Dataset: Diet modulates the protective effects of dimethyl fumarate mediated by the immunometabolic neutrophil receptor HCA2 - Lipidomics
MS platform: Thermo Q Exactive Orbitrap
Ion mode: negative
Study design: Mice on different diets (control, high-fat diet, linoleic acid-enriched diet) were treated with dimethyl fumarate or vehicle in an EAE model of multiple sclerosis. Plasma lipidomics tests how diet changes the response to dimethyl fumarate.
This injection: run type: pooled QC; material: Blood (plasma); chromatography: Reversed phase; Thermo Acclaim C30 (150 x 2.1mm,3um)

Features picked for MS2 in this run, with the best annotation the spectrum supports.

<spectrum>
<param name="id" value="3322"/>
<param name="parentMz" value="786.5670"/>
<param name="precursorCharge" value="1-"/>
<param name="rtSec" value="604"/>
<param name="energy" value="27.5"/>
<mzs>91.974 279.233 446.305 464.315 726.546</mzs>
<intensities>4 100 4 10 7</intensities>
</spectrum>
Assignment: Lipid PC O-34:3 (C42H80NO7P, [M+HCOO]-); chains and positions are not fixed. Estimated probability 0.96.
Peak assignments: 279.233 C18H31O2- | 446.305 C23H45NO5P- | 464.315 C23H47NO6P- | 726.546 C41H77NO7P- (loss of C2H4O2)

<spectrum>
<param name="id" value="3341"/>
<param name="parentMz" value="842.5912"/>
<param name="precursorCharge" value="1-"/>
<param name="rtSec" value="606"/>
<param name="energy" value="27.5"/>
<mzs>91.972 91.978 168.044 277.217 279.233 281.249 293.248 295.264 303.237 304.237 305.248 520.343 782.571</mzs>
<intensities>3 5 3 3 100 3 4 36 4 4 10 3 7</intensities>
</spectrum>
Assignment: Lipid: PC 18:2_19:1 (C45H84NO8P, [M+HCOO]-).
Peak assignments: 279.233 C18H31O2- | 293.248 C19H33O2- | 295.264 C19H35O2- | 305.248 C20H33O2- | 782.571 C44H81NO8P- (loss of C2H4O2)

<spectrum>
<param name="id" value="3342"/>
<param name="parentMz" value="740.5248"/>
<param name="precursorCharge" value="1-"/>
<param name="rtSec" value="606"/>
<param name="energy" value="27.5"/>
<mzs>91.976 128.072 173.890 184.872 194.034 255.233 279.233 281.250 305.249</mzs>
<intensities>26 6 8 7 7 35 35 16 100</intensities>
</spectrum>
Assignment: Ion C41H75NO8P-, likely [M-H]- of C41H76NO8P; structure open. Likely class: Glycerophospholipids. Estimated probability 0.99.
Peak assignments: 128.072 C6H10NO2- | 255.233 C16H31O2- | 279.233 C18H31O2- | 281.250 C18H33O2- | 305.249 C20H33O2-

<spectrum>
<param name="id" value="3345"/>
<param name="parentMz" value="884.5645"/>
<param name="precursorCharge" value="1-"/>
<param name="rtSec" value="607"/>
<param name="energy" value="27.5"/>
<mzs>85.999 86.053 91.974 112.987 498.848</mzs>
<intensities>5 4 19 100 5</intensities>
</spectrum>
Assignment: Composition C45H84NNaO12P-; not identified further. This ion alone may not settle the call. Estimated probability 0.96.

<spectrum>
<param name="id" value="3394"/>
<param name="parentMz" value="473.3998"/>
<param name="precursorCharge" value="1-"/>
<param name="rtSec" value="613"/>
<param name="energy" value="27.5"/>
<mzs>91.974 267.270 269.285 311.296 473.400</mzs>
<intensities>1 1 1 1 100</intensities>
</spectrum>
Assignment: Ion C31H53O3-, likely [M-H]- of C31H54O3; structure open. Likely class: Fatty Acyls. Estimated probability 0.98.
Peak assignments: 267.270 C18H35O- | 269.285 C18H37O- | 311.296 C20H39O2- | 473.400 C31H53O3- (precursor)
Ranked candidates for C31H54O3 [M-H]-: octadecyl 3-(3-tert-butyl-4-hydroxyphenyl)propanoate, CCCCCCCCCCCCCCCCCCOC(=O)CCc1ccc(O)c(C(C)(C)C)c1 (0.23) | octadecyl 3-(3-butan-2-yl-4-hydroxyphenyl)propanoate, CCCCCCCCCCCCCCCCCCOC(=O)CCc1ccc(O)c(C(C)CC)c1 (0.09) | octadecyl 3-(2-tert-butyl-4-hydroxyphenyl)propanoate, CCCCCCCCCCCCCCCCCCOC(=O)CCc1ccc(O)cc1C(C)(C)C (0.05) | octadecyl 3-(3-butyl-4-hydroxyphenyl)propanoate, CCCCCCCCCCCCCCCCCCOC(=O)CCc1ccc(O)c(CCCC)c1 (0.03) | something else (0.60)

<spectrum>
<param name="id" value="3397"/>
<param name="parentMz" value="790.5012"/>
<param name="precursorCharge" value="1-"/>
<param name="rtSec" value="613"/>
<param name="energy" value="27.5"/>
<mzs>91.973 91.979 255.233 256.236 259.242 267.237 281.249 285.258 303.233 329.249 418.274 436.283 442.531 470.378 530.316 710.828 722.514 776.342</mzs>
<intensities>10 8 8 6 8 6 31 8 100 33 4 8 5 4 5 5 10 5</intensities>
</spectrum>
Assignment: Lipid PE O-36:5 (C41H74NO7P, [M-H+HCOONa]-); chains and positions are not fixed. This ion alone may not settle the call. Estimated probability 0.93.
Peak assignments: 255.233 C16H31O2-

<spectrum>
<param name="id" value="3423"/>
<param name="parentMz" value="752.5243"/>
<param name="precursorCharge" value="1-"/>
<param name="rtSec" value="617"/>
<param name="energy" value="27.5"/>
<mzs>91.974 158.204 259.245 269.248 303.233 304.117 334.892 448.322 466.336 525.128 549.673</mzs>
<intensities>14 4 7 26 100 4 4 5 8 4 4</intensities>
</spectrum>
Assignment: Ion C42H75NO8P-, likely [M-H]- of C42H76NO8P; structure open. Likely class: Glycerophospholipids. Estimated probability 0.96.
Peak assignments: 259.245 C19H31- | 269.248 C17H33O2- | 303.233 C20H31O2- | 448.322 C23H47NO5P-

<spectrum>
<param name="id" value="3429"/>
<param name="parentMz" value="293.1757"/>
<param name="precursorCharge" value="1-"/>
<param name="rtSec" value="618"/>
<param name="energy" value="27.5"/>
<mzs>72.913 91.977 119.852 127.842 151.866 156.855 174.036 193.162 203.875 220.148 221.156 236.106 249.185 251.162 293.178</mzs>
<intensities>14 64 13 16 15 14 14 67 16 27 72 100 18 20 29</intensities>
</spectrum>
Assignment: Composition C17H25O4-; not identified further. Estimated probability 0.98.
Peak assignments: 193.162 C13H21O- | 221.156 C14H21O2- (loss of C3H4O2) | 249.185 C16H25O2- (loss of CO2) | 293.178 C17H25O4- (precursor)

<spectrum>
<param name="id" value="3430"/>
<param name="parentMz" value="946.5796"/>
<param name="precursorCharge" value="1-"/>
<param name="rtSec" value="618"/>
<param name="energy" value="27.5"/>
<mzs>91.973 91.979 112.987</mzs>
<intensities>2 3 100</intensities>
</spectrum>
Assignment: Composition C50H86NNaO12P-; not identified further. This ion alone may not settle the call. Estimated probability 0.98.

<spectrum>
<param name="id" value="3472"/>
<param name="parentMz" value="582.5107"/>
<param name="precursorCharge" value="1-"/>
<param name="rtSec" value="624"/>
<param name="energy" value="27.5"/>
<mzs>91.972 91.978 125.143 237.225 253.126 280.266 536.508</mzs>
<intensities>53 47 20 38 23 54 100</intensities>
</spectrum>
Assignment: Composition C35H68NO5-; not identified further. Likely class: Sphingolipids. Estimated probability 1.00.
Peak assignments: 237.225 C16H29O- | 280.266 C18H34NO- | 536.508 C34H66NO3- (loss of CH2O2)

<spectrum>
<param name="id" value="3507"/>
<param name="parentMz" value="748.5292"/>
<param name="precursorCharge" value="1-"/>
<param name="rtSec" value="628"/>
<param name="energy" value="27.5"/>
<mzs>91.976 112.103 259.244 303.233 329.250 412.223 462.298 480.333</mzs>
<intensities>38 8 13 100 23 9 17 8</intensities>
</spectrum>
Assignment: Ion C43H75NO7P-, likely [M-H]- of C43H76NO7P; structure open. Likely class: Glycerophospholipids. Estimated probability 0.99.
Peak assignments: 259.244 C19H31- | 303.233 C20H31O2- | 329.250 C22H33O2- | 462.298 C23H45NO6P-

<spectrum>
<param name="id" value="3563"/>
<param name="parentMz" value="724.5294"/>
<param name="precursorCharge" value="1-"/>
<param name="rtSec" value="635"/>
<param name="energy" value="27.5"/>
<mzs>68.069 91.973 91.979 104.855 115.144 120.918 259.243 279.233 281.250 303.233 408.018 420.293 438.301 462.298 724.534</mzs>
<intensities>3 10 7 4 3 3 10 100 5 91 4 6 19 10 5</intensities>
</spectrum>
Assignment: Ion C41H75NO7P-, likely [M-H]- of C41H76NO7P; structure open. Likely class: Glycerophospholipids. Estimated probability 0.97.
Peak assignments: 259.243 C19H31- | 279.233 C18H31O2- | 281.250 C18H33O2- | 303.233 C20H31O2- | 420.293 C21H43NO5P- | 438.301 C21H45NO6P- | 462.298 C23H45NO6P- | 724.534 C41H75NO7P- (precursor)

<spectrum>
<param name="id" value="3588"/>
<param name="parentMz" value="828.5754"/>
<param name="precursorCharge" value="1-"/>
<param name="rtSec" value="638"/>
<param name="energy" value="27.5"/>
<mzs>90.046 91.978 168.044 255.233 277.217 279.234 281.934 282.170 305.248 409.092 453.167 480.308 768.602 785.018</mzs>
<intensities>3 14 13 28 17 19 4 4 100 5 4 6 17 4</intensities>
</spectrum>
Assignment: Ion C45H83NO10P-, likely [M+HCOO]- of C44H82NO8P; structure open. Likely class: Glycerophospholipids. Estimated probability 0.95.
Peak assignments: 168.044 C4H11NO4P- | 255.233 C16H31O2- | 277.217 C18H29O2- | 279.234 C18H31O2- | 282.170 C15H24NO4- | 305.248 C20H33O2- | 480.308 C23H47NO7P-

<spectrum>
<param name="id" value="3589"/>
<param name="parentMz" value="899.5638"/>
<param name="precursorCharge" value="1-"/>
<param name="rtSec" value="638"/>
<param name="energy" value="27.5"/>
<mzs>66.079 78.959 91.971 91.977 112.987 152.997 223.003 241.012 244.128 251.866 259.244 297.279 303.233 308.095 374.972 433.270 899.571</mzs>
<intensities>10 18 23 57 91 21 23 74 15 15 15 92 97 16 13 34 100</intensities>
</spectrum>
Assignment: PI 19:0_20:4, C48H85O13P, [M-H]-; phosphatidylinositol by its class-specific fragments.
Peak assignments: 78.959 O3P- | 112.987 C4HO4- | 152.997 C3H6O5P- | 241.012 C6H10O8P- | 259.244 C19H31- | 297.279 C19H37O2- | 303.233 C20H31O2- | 899.571 C48H84O13P- (precursor)

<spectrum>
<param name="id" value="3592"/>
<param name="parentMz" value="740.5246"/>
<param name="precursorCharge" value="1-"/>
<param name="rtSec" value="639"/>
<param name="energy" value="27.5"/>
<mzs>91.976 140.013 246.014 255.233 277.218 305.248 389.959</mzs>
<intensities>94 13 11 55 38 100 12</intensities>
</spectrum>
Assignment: Fragments are those of a phosphatidylethanolamine. Mass fits PE 16:0_20:3, C41H76NO8P, as [M-H]-.
Peak assignments: 140.013 C2H7NO4P- | 255.233 C16H31O2- | 277.218 C18H29O2- | 305.248 C20H33O2-

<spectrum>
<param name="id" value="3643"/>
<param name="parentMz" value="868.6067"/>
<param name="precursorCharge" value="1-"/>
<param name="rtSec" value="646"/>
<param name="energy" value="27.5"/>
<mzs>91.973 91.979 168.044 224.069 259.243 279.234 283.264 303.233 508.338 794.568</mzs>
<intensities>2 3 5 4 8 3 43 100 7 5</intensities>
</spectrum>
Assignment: Head-group and chain ions give phosphatidylcholine: PC 18:0_20:4, C46H84NO8P, [M+CH3COO]-.
Peak assignments: 168.044 C4H11NO4P- | 224.069 C7H15NO5P- | 259.243 C19H31- | 283.264 C18H35O2- | 303.233 C20H31O2- | 508.338 C25H51NO7P- | 794.568 C45H81NO8P- (loss of C3H6O2)

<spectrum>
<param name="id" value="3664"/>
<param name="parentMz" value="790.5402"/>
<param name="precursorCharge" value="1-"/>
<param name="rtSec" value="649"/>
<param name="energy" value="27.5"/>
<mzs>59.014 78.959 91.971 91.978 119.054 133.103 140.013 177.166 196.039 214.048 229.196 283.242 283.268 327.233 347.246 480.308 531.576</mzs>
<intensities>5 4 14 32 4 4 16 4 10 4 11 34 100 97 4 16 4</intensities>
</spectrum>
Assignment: [M-H]- of PE 18:0_22:6, C45H78NO8P (rule-based lipid annotation).
Peak assignments: 59.014 C2H3O2- | 140.013 C2H7NO4P- | 177.166 C13H21- | 196.039 C5H11NO5P- | 229.196 C17H25- | 480.308 C23H47NO7P-

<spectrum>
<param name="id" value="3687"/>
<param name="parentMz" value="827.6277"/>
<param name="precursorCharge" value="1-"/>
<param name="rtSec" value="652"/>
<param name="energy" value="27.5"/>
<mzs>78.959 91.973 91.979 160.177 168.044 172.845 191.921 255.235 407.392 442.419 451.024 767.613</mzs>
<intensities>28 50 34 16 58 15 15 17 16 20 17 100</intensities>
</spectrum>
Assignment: sphingomyelin; SM 40:3;O2; C45H87N2O6P; [M+HCOO]-.
Peak assignments: 78.959 O3P- | 168.044 C4H11NO4P- | 255.235 C16H31O2- | 407.392 C27H51O2- | 767.613 C44H84N2O6P- (loss of C2H4O2)

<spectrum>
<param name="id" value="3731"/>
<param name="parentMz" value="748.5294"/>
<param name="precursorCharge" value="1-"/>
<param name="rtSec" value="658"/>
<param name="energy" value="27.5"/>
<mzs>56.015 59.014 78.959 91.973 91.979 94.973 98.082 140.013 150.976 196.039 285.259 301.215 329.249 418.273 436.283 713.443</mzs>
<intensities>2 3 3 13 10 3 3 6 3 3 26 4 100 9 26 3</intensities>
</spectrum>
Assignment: Ion C43H75NO7P-, likely [M-H]- of C43H76NO7P; structure open. Estimated probability 0.98.
Peak assignments: 140.013 C2H7NO4P- | 285.259 C21H33- | 329.249 C22H33O2- | 418.273 C21H41NO5P- | 436.283 C21H43NO6P-

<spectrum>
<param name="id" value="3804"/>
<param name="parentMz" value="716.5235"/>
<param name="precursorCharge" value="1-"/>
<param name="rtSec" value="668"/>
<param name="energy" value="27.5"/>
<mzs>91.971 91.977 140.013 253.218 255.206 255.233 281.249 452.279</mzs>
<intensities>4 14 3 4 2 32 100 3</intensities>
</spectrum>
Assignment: Head-group and chain ions give phosphatidylethanolamine: PE 16:0_18:1, C39H76NO8P, [M-H]-.
Peak assignments: 253.218 C16H29O2- | 255.233 C16H31O2- | 281.249 C18H33O2-

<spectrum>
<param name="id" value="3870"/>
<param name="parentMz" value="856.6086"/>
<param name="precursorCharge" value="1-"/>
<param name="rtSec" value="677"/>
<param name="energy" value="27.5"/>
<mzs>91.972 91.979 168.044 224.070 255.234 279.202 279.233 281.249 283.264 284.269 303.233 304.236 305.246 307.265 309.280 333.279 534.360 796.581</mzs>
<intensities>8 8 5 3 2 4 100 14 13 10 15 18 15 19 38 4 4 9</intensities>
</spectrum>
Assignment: [M+HCOO]- of PC 38:3, C46H86NO8P (rule-based lipid annotation).
Peak assignments: 168.044 C4H11NO4P- | 279.233 C18H31O2- | 281.249 C18H33O2- | 283.264 C18H35O2- | 303.233 C20H31O2- | 307.265 C20H35O2- | 309.280 C20H37O2- | 333.279 C22H37O2-

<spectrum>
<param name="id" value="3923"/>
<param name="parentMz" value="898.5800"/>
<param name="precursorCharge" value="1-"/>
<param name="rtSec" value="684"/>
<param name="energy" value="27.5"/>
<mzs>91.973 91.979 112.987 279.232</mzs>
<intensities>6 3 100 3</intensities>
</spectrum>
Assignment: Composition C46H86NNaO12P-; not identified further. This ion alone may not settle the call. Estimated probability 0.98.

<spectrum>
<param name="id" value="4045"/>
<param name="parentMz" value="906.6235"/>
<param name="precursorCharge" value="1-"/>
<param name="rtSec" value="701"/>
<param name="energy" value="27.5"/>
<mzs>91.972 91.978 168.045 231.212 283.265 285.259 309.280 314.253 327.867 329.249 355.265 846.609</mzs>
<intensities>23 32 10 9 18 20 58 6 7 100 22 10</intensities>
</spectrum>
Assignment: phosphatidylcholine; PC 20:1_22:5; C50H88NO8P; [M+HCOO]-.
Peak assignments: 231.212 C17H27- | 283.265 C18H35O2- | 285.259 C21H33- | 309.280 C20H37O2- | 329.249 C22H33O2-

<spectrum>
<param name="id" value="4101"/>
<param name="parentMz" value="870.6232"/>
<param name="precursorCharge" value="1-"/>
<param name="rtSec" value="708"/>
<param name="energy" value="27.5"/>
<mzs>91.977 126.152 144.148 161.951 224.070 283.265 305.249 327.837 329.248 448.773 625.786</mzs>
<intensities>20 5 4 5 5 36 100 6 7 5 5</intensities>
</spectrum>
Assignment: Ion C48H89NO10P-, likely [M+HCOO]- of C47H88NO8P; structure open. Likely class: Glycerophospholipids. Estimated probability 0.96.
Peak assignments: 224.070 C7H15NO5P- | 283.265 C18H35O2- | 305.249 C20H33O2- | 329.248 C22H33O2-

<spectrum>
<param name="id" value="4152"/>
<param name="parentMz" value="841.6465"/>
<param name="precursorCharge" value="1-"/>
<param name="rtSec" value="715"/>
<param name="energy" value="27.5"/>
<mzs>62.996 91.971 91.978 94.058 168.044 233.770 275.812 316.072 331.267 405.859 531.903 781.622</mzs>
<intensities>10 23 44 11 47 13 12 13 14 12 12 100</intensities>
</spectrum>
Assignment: Composition C47H90N2O8P-; not identified further. Estimated probability 0.90.
Peak assignments: 168.044 C4H11NO4P- | 331.267 C22H35O2- | 781.622 C45H86N2O6P- (loss of C2H4O2)

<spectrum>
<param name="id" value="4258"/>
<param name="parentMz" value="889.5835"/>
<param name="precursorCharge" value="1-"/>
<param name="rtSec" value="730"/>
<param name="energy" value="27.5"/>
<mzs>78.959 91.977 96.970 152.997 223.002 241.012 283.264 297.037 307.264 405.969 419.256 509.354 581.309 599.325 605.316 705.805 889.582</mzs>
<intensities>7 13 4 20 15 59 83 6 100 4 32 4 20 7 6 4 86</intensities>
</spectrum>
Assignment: Fragments are those of a phosphatidylinositol. Mass fits PI 18:0_20:2, C47H87O13P, as [M-H]-.
Peak assignments: 78.959 O3P- | 96.970 H2O4P- | 152.997 C3H6O5P- | 223.002 C6H8O7P- | 241.012 C6H10O8P- | 283.264 C18H35O2- | 307.264 C20H35O2- | 419.256 C21H40O6P- | 509.354 C29H49O7- | 581.309 C27H50O11P- | 599.325 C27H52O12P- | 889.582 C47H86O13P- (precursor)

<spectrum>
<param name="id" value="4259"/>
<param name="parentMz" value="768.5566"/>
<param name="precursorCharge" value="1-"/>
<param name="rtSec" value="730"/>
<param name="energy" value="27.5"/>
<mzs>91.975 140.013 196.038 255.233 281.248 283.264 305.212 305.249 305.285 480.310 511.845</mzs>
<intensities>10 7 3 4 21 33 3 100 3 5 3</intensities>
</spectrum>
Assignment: [M-H]- of PE 18:0_20:3, C43H80NO8P (rule-based lipid annotation). Chain lengths come from the fragments; sn-positions and double-bond positions are open.
Peak assignments: 281.248 C18H33O2- | 283.264 C18H35O2- | 305.249 C20H33O2- | 480.310 C23H47NO7P-

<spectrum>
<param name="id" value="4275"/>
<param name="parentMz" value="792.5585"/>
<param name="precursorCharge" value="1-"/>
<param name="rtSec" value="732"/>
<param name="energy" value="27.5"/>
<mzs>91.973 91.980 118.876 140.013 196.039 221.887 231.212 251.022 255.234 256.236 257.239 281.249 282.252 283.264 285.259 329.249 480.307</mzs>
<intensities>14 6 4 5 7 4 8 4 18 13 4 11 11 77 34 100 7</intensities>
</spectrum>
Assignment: [M-H]- of PE 18:0_22:5, C45H80NO8P (rule-based lipid annotation).
Peak assignments: 140.013 C2H7NO4P- | 196.039 C5H11NO5P- | 231.212 C17H27- | 255.234 C16H31O2- | 281.249 C18H33O2- | 283.264 C18H35O2- | 285.259 C21H33- | 329.249 C22H33O2-

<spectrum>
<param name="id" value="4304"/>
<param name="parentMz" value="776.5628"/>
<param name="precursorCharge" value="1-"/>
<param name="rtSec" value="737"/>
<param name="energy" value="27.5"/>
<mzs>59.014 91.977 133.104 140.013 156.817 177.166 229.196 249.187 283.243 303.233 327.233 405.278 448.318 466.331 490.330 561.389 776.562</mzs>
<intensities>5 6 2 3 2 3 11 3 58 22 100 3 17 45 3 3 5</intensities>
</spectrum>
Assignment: Composition C45H79NO7P-; not identified further. Likely class: Glycerophospholipids. Estimated probability 1.00.
Peak assignments: 59.014 C2H3O2- | 229.196 C17H25- | 283.243 C21H31- | 303.233 C20H31O2- | 448.318 C23H47NO5P- | 776.562 C45H79NO7P- (precursor)
